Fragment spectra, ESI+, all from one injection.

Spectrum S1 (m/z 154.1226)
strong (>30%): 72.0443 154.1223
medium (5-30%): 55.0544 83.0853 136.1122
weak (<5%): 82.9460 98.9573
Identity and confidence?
Ion formula C9H16NO+; adduct and structure open. Retention 279 s.
Fragment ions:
  m/z 55.0544 C4H7+
  m/z 72.0443 C3H6NO+
  m/z 83.0853 C6H11+
  m/z 136.1122 C9H14N+
  m/z 154.1223 C9H16NO+ precursor

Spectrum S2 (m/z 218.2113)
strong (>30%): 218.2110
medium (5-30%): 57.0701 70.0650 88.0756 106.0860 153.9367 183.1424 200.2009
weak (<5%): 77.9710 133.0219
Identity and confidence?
Ion formula C12H28NO2+; adduct and structure open. Retention 280 s.
Fragment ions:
  m/z 57.0701 C4H9+
  m/z 200.2009 C12H26NO+
  m/z 218.2110 C12H28NO2+ precursor

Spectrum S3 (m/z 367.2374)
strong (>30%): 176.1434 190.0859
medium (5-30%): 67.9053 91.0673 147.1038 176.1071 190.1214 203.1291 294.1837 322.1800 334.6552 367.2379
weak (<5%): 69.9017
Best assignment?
Neutral formula C23H30N2O2 ([M+H]+); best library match 2-Benzyl-2-dimethylamino-1-(4-morpholinophenyl)-1-butanone, SMILES CCC(Cc1ccccc1)(C(=O)c1ccc(N2CCOCC2)cc1)N(C)C. Retention 296 s.
Fragment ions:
  m/z 176.1071 C11H14NO+
  m/z 176.1434 C12H18N+
  m/z 190.0859 C11H12NO2+
  m/z 322.1800 C21H24NO2+
  m/z 367.2379 C23H31N2O2+ precursor

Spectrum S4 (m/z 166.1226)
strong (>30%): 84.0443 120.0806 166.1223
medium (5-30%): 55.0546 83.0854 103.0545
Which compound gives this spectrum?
Ion formula C10H16NO+; adduct and structure open. Retention 297 s.
Fragment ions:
  m/z 55.0546 C4H7+
  m/z 83.0854 C6H11+
  m/z 84.0443 C4H6NO+
  m/z 103.0545 C8H7+
  m/z 120.0806 C8H10N+
  m/z 166.1223 C10H16NO+ precursor

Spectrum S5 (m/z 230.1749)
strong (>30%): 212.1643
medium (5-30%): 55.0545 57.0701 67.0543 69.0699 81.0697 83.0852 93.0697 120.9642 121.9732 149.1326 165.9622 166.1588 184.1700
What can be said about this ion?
Likely formula C12H23NO3 ([M+H]+, ion C12H24NO3+). Retention 307 s.
Fragment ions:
  m/z 55.0545 C4H7+
  m/z 57.0701 C4H9+
  m/z 67.0543 C5H7+
  m/z 69.0699 C5H9+
  m/z 81.0697 C6H9+
  m/z 83.0852 C6H11+
  m/z 93.0697 C7H9+
  m/z 149.1326 C11H17+
  m/z 166.1588 C11H20N+
  m/z 184.1700 C11H22NO+
  m/z 212.1643 C12H22NO2+

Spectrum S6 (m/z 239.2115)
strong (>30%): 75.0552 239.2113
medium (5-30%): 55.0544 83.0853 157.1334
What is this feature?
Likely formula C14H26N2O ([M+H]+, ion C14H27N2O+). Retention 312 s.
Fragment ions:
  m/z 55.0544 C4H7+
  m/z 75.0552 C2H7N2O+
  m/z 83.0853 C6H11+
  m/z 157.1334 C8H17N2O+
  m/z 239.2113 C14H27N2O+ precursor

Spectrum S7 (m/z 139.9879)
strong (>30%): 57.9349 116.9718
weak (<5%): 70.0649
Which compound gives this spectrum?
Not annotated. Retention 351 s.

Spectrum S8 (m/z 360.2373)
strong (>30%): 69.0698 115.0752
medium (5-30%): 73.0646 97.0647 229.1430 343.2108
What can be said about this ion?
Tentative composition C18H34NO6+. Retention 410 s.
Fragment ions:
  m/z 69.0698 C5H9+
  m/z 73.0646 C4H9O+
  m/z 97.0647 C6H9O+
  m/z 115.0752 C6H11O2+
  m/z 229.1430 C12H21O4+
  m/z 343.2108 C18H31O6+

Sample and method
Mass spectrometer: Q Exactive
Run details: run type: blank
Data set: BAAT knockout mouse metabolome
